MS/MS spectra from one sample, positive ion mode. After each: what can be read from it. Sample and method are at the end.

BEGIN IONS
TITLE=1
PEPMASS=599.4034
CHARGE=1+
599.4035 100 precursor
581.3917 63 C30H53N4O7+ (loss of H2O)
210.1497 35 C12H20NO2+
337.2158 31
355.2272 31
563.3847 13
228.1575 12
471.3548 10 C24H47N4O5+ (loss of C6H8O3)
436.3170 6 C24H42N3O4+ (loss of C6H13NO4)
227.1740 6
209.1649 6 C12H21N2O+
453.3405 6
454.3265 6 C24H44N3O5+ (loss of C6H11NO3)
245.1844 6
126.0891 6
582.4017 6
530.8083 5
393.1909 4
338.2096 4
83.0486 4 C5H7O+
182.1497 4
429.2544 4
91.0547 4 C7H7+
354.2374 4 C18H32N3O4+
489.8096 3
416.8247 3
245.0777 3 C9H13N2O6+
436.2681 3
END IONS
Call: Likely formula C30H54N4O8 ([M+H]+, ion C30H55N4O8+). (p = 0.94). Retention time: 10.5 min.
Ranked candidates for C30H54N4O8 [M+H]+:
- O=C(O)CCCCC(=O)NCCCCCCNC(=O)CCCCC(=O)NCCCCCCNC(=O)CCCCC(=O)O (in silico) 13%
- O=C(O)CCCCCNC(=O)CCCCCNC(=O)CCCCCNC(=O)CCCCCNC(=O)CCCCC(=O)O 5%
- O=C(O)CCCCCNC(=O)CCCCCNC(=O)CCCCC(=O)NCCCCCC(=O)NCCCCCC(=O)O 3%
- none of these 79%

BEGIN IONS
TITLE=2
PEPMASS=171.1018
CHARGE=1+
55.0547 100 C4H7+ (loss of C5H8O3)
121.0045 81
83.0849 70 C6H11+ (loss of C3H4O3)
97.1012 62 C7H13+ (loss of C2H2O3)
122.9684 47
138.9621 38
69.0705 37 C5H9+ (loss of C4H6O3)
59.0484 36 C3H7O+ (loss of C6H8O2)
67.0539 30 C5H7+ (loss of C4H8O3)
81.0698 23 C6H9+ (loss of C3H6O3)
109.0652 23 C7H9O+ (loss of C2H6O2)
74.9314 21
133.0265 20
152.9829 18
57.0352 18
124.9327 16
132.9065 16
79.0520 11
104.9552 11
120.9527 11
153.0088 10
153.0455 9
116.9275 8
107.0877 7
92.9496 7
125.0953 6 C8H13O+ (loss of CH2O2)
108.9948 5
90.9962 5
END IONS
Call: Composition C9H15O3+; not identified further. (p = 0.99). Retention time: 10.6 min.
Ranked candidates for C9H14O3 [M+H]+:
- 3,3,4,4-tetramethyloxane-2,6-dione, CC1(C)CC(=O)OC(=O)C1(C)C 5%
- 3-methyl-3-propyloxane-2,6-dione, CCCC1(C)CCC(=O)OC1=O 5%
- 3-(2-methylpropyl)oxane-2,6-dione, CC(C)CC1CCC(=O)OC1=O 5%
- 3-butyloxane-2,6-dione, CCCCC1CCC(=O)OC1=O 3%
- 3,3-diethyloxane-2,6-dione, CCC1(CC)CCC(=O)OC1=O 3%
- none of these 79%

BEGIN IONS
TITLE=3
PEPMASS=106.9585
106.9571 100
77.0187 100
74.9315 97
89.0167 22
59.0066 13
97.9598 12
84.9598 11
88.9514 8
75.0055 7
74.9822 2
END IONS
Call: Unknown. Retention time: 10.9 min.

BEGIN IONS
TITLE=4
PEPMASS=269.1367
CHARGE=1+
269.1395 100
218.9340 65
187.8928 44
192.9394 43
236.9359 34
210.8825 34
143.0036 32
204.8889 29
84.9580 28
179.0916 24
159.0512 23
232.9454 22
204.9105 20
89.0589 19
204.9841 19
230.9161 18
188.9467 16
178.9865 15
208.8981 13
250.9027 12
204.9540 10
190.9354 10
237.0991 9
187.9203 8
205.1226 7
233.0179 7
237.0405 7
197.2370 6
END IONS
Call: No annotation. Retention time: 11.0 min.

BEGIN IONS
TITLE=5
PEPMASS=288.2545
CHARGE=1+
85.0288 100 C4H5O2+
100.1120 52 C6H14N+ (loss of C10H20O3)
141.1160 44
210.1494 27
288.2530 26 precursor
209.1648 19
83.0874 18
270.2446 15
110.0608 13 C6H8NO+ (loss of C10H26O2)
106.0876 11
59.0480 10
229.1443 10
182.1499 10
270.2081 10
183.1726 10
117.1392 9
270.8314 9
179.0490 9
285.2390 9
113.0965 8 C7H13O+ (loss of C9H21NO2)
172.1600 8
85.1011 8 C6H13+
176.0730 8
209.1866 8
55.0523 7
128.0673 7
136.9302 7
227.1729 6
END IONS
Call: Composition C16H34NO3+; not identified further. (p = 0.99). Retention time: 11.0 min.
Ranked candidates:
- Lauryl diethanolamide, CCCCCCCCCCCC(=O)N(CCO)CCO as [M+H]+ 6%
- dodecyl 3-oxobutanoate, CCCCCCCCCCCCOC(=O)CC(C)=O as [M+NH4]+ 4%
- none of these 90%

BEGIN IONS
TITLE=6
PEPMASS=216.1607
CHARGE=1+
180.1384 100 C11H18NO+ (loss of 2 H2O)
135.1174 82 C10H15+ (loss of CH7NO3)
57.0683 77
152.1434 76 C10H18N+ (loss of CH2O2 + H2O)
79.0531 52
198.1483 45 C11H20NO2+ (loss of H2O)
166.9243 37
111.0797 31 C7H11O+ (loss of C4H11NO2)
97.0652 30 C6H9O+ (loss of C5H13NO2)
190.8979 27
93.0724 26
125.0962 26 C8H13O+ (loss of C3H9NO2)
100.0748 25 C5H10NO+ (loss of C6H12O2)
114.0922 24 C6H12NO+ (loss of C5H10O2)
128.9625 24
183.9683 21
67.0540 20 C5H7+ (loss of C6H15NO3)
95.0855 19 C7H11+ (loss of C4H11NO3)
86.0573 15
153.1309 15
122.0500 14
145.0994 13
69.0673 13
136.9373 13
181.1190 12
83.0832 12
189.1283 12
127.0020 12
END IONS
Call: Composition C11H22NO3+; not identified further. (p = 0.99). Retention time: 11.3 min.

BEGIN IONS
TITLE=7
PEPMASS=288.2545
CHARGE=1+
183.1747 100 C12H23O+ (loss of C4H11NO2)
288.2528 76 precursor
57.0684 17
194.9535 16
127.1104 14
84.9594 11
107.0851 10 C8H11+ (loss of C8H23NO3)
236.9284 9
212.9680 7
192.9177 7
243.1334 6
226.8587 6
268.9241 6
257.1002 5
252.9650 5
211.9732 5
256.9600 4
200.1861 4
241.9292 4
209.0538 4
225.9140 4
249.1162 4
252.8937 4
211.0603 3
270.8578 3
221.8402 3
238.0966 3
121.0973 2
END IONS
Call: Composition C16H34NO3+; not identified further. (p = 0.94). Retention time: 11.5 min.

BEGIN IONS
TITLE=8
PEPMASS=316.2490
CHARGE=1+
85.0290 100 C4H5O2+
316.2474 59 precursor
257.1729 21
293.2215 10
120.9774 10
155.1447 9
210.9430 8
71.0868 8
57.0698 7 C4H9+
203.1069 7
234.9445 7
259.1269 7
266.8820 6
223.0966 5
211.0453 5
246.9546 5
140.0707 5 C7H10NO2+ (loss of C10H24O2)
267.1497 4
185.1349 4
164.0405 4
187.0490 4
195.1362 4
159.0497 3
239.9407 3
109.9911 3
254.0166 3
272.2609 3
266.9608 2
END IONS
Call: acylcarnitine; CAR 10:0; C17H33NO4; [M+H]+. Retention time: 12.9 min.

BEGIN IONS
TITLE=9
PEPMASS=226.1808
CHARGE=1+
180.1750 100 C12H22N+ (loss of CH2O2)
57.0711 40
95.0857 36 C7H11+ (loss of C6H13NO2)
107.0870 33
121.1018 32 C9H13+ (loss of C4H11NO2)
111.0793 31
208.1670 30
55.0522 29
69.0711 29
163.1474 28 C12H19+ (loss of CH5NO2)
81.0696 26 C6H9+ (loss of C7H15NO2)
109.1008 25 C8H13+ (loss of C5H11NO2)
209.1558 25
114.1272 22 C7H16N+ (loss of C6H8O2)
93.0701 22 C7H9+ (loss of C6H15NO2)
83.0860 22 C6H11+ (loss of C7H13NO2)
139.1478 20 C10H19+ (loss of C3H5NO2)
173.1303 20
114.0882 20
97.1002 19
55.0177 19 C3H3O+ (loss of C10H21NO)
190.1572 16
123.1181 16
110.0977 16
67.0543 13 C5H7+ (loss of C8H17NO2)
198.1764 9
125.0918 9
128.1036 8
END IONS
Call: Composition C13H24NO2+; not identified further. (p = 1.00). Retention time: 13.2 min.

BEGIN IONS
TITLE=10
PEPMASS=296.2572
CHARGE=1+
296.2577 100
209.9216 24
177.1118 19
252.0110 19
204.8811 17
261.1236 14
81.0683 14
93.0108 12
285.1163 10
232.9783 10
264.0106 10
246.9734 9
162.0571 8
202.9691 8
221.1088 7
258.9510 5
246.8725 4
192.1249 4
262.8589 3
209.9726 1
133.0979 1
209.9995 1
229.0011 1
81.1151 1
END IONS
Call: No annotation. Retention time: 13.8 min.

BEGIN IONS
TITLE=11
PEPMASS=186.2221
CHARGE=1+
57.0697 100 C4H9+ (loss of C8H19N)
186.2207 55 precursor
71.0867 30
85.1022 26 C6H13+ (loss of C6H15N)
158.9415 16
84.8903 12
148.9563 10
55.0557 9
69.0677 9
138.9810 6
109.0638 5
51.9386 5
154.9749 5
118.9430 5
88.9760 5
113.0072 4
84.9561 2
END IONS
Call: Composition C12H28N+; not identified further. May be an in-source fragment. (p = 0.94). Retention time: 14.1 min.

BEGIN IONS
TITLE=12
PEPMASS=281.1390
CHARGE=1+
135.0800 100 C9H11O+ (loss of C6H10O4)
107.0852 58 C8H11+ (loss of C7H10O5)
69.0333 43 C4H5O+
85.0298 30
83.0470 20
99.0438 20 C5H7O2+ (loss of C10H14O3)
233.9061 19
149.1304 18
111.0436 14 C6H7O2+ (loss of C9H14O3)
91.0395 11 C3H7O3+ (loss of C12H14O2)
84.9628 11
167.0400 10
81.0319 10
119.0828 10
87.0439 9 C4H7O2+ (loss of C11H14O3)
137.0952 8 C9H13O+ (loss of C6H8O4)
57.0313 7
245.0222 5
83.0862 5 C6H11+ (loss of C9H10O5)
160.8919 3
END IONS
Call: Composition C15H21O5+; not identified further. (p = 1.00). Retention time: 14.4 min.
Ranked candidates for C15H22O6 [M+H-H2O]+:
- Cc1ccc(C2OC(CO)C(O)C(C(O)CO)O2)cc1C 27%
- Cc1ccc(C2OCC(O)C(C(O)C(O)CO)O2)cc1C 9%
- Cc1ccc(C2OCC(O)C(C(O)C(O)CO)O2)c(C)c1 7%
- none of these 57%

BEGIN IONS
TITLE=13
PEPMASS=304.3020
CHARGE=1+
304.3012 100 precursor
91.0547 27 C7H7+
212.2379 24 C14H30N+ (loss of C7H8)
58.0648 8 C3H8N+
226.9299 6
111.1168 6 C8H15+ (loss of C13H23N)
132.0824 5
191.0033 4
226.0486 3
187.9992 3
57.0324 3
237.1417 2
266.9153 2
259.1149 2
110.1048 2
140.9182 2
224.0715 2
101.0480 2
243.1039 2
244.1551 2
257.9302 2
223.1672 1
123.1132 1
145.0998 1
191.1397 1
168.0124 1
161.0588 1
212.9406 1
END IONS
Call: Composition C21H38N+; not identified further. Class: Benzene and substituted derivatives. (p = 0.99). Retention time: 14.5 min.

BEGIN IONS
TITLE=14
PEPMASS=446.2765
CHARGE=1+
229.1429 100 C12H21O4+
201.1126 77 C10H17O4+
111.0459 52
129.0546 50 C6H9O3+
351.1338 49
83.0856 47 C6H11+
211.1331 41 C12H19O3+
283.1913 38 C16H27O4+ (loss of C6H13NO4)
339.1826 31
183.1032 22
446.2753 20 precursor
101.0588 19 C5H9O2+
429.2516 18
141.0906 18 C8H13O2+
357.1893 17 C18H29O7+ (loss of C4H11NO)
339.3446 17
62.9831 16
301.1967 15
321.1657 15
385.2644 14
241.2335 13
295.1909 13 C17H27O4+ (loss of C5H13NO4)
415.1256 12
168.0909 11
364.9836 11
414.1396 10
126.0272 10
382.1881 9
END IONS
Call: Composition C22H40NO8+; not identified further. (p = 0.96). Retention time: 15.0 min.

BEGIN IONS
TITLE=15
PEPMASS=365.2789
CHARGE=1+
262.2142 100 C15H29NNaO+ (loss of C4H9NO2)
365.2791 86 precursor
307.2716 74 C17H36N2NaO+ (loss of C2H2O2)
126.0536 44
240.2341 15
333.2067 9
321.2812 6
209.1156 4 C10H18NaO3+ (loss of C9H20N2)
183.1737 4 C12H23O+ (loss of C7H15N2NaO2)
144.0687 3
86.0969 3
169.0860 2
333.0798 2
END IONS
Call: [M+Na]+ of C19H38N2O3: Lauramidopropyl betaine, CCCCCCCCCCCC(=O)NCCC[N+](C)(C)CC(=O)[O-], or an isomer much like it. Class: Carboxylic acids and derivatives. (p = 0.92). Retention time: 15.1 min.
Ranked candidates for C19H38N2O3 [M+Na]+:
- Lauramidopropyl betaine, CCCCCCCCCCCC(=O)NCCC[N+](C)(C)CC(=O)[O-] 92%
- none of these 8%

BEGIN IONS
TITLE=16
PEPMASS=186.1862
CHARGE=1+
186.1845 100 precursor
57.0695 72 C4H9+ (loss of C7H15NO)
71.0854 65 C5H11+ (loss of C6H13NO)
85.1011 55 C6H13+ (loss of C5H11NO)
55.0549 27 C4H7+ (loss of C7H17NO)
154.9739 5
END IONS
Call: Composition C11H24NO+; not identified further. (p = 1.00). Retention time: 15.6 min.

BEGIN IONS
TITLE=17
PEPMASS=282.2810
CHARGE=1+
97.1015 100 C7H13+ (loss of C11H23NO)
69.0697 79 C5H9+
85.1019 59 C6H13+ (loss of C12H23NO)
71.0858 53 C5H11+
114.0892 37
111.0791 31
191.1785 25
100.0772 24
121.1020 24 C9H13+ (loss of C9H23NO)
79.0531 21
55.0542 21 C4H7+
123.1147 21
139.1104 21
247.2433 20 C18H31+ (loss of H2O + NH3)
142.1215 16
74.9316 16
57.0678 13
95.0848 13 C7H11+ (loss of C11H25NO)
97.0607 13
71.0496 12 C4H7O+
85.0680 11
170.1498 11
221.2220 10
93.0677 10
86.0554 10
57.0309 9
265.2537 9 C18H33O+ (loss of NH3)
212.1962 9
END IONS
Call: Composition C18H36NO+; not identified further. (p = 0.99). Retention time: 15.6 min.

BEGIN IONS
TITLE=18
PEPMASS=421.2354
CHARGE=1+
421.2347 100 precursor
321.1448 43 C12H27NaO6P+ (loss of C6H12O)
146.9811 17 C2H5NaO4P+
221.0554 13 C6H15NaO5P+
203.0470 6
57.0324 5
141.0849 4
377.2136 4
202.9787 2
149.0955 2
375.2415 1
268.0217 1
283.2693 1
309.2478 1
367.1541 1
END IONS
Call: Likely formula C18H39O7P ([M+Na]+, ion C18H39NaO7P+). Class: Organic phosphoric acids and derivatives. (p = 0.98). Retention time: 16.1 min.
Ranked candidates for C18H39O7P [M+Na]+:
- Tri(butoxyethyl)phosphate, CCCCOCCOP(=O)(OCCOCCCC)OCCOCCCC 17%
- none of these 83%

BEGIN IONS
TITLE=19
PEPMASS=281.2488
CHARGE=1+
69.0696 100 C5H9+
97.1014 66 C7H13+ (loss of C11H20O2)
95.0853 58 C7H11+ (loss of C11H22O2)
83.0851 48 C6H11+ (loss of C12H22O2)
55.0548 37 C4H7+
81.0701 32 C6H9+
71.0846 31 C5H11+
111.1143 23
121.0994 22
135.1182 21
57.0688 20
245.2271 18 C18H29+ (loss of 2 H2O)
147.1184 18
125.1303 17
133.1028 17
104.1066 17
123.1144 16
161.1346 15
107.0848 14 C8H11+ (loss of C10H22O2)
216.8766 13
139.1120 12 C9H15O+ (loss of C9H18O)
150.0242 9
123.0673 8
153.1285 8
67.0521 8
263.2033 8
109.1009 8 C8H13+ (loss of C10H20O2)
142.1183 8
END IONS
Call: Composition C18H33O2+; not identified further. Class: Fatty Acyls. (p = 1.00). Retention time: 16.3 min.

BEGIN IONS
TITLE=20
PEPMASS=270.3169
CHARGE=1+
57.0698 100 C4H9+
270.3149 82 precursor
85.1008 49 C6H13+ (loss of C12H27N)
71.0863 24 C5H11+ (loss of C13H29N)
160.8972 8
237.8625 5
99.1115 5
249.0151 3
205.9745 2
END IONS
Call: Composition C18H40N+; not identified further. Class: Organonitrogen compounds. (p = 1.00). Retention time: 16.6 min.

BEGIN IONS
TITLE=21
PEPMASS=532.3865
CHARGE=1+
133.0856 100
89.0591 73
277.2186 64
403.2340 57 C20H35O8+ (loss of C8H19N)
165.0939 33
121.0645 33 C8H9O+
87.0433 31 C4H7O2+
108.0802 31
515.3608 30
532.3920 22
57.0697 18 C4H9+
177.1128 15
321.2414 11
440.2151 11
303.2251 10
275.1994 10 C18H27O2+
516.0569 9
359.2010 9
221.1338 9
195.0016 9
131.0732 8
209.1181 8 C12H17O3+
73.0660 8
259.2071 8
338.2795 7
315.1739 7
90.0627 6
107.0502 6 C7H7O+
END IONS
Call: Composition C28H54NO8+; not identified further. Class: Benzene and substituted derivatives. (p = 1.00). Retention time: 16.6 min.

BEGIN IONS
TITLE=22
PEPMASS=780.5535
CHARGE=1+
780.5528 100 precursor
184.0742 69
721.4796 69 C39H71NaO8P+ (loss of C3H9N)
597.4861 51
146.9827 43 C2H5NaO4P+
575.5042 22 C37H67O4+
86.0963 22 C5H12N+
110.0724 9
83.0836 9
756.5516 9
621.4863 8
166.0609 8
722.4968 8
253.0490 7
57.0679 6
575.6163 6
651.9366 6
478.3242 5
745.4769 4
237.0779 4
240.2403 4
567.2721 4
506.3661 3
163.0141 3 C3H9NaO4P+
757.5533 3
466.2510 3
480.3326 3
598.4885 3
END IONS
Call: Composition C42H80NNaO8P+; not identified further. Class: Glycerophospholipids. (p = 0.99). Retention time: 16.7 min.

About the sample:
Source: Mus musculus
Acquired on: 6545 Q-TOF LC/MS
Extract: chloroform-methanol-water (1:3:1)
Latitude and longitude as deposited: 40.00 N, 83.02 W
Treatment: no ARDS, untreated
Material: bronchoalveolar lavage fluid
Health: healthy
Dataset: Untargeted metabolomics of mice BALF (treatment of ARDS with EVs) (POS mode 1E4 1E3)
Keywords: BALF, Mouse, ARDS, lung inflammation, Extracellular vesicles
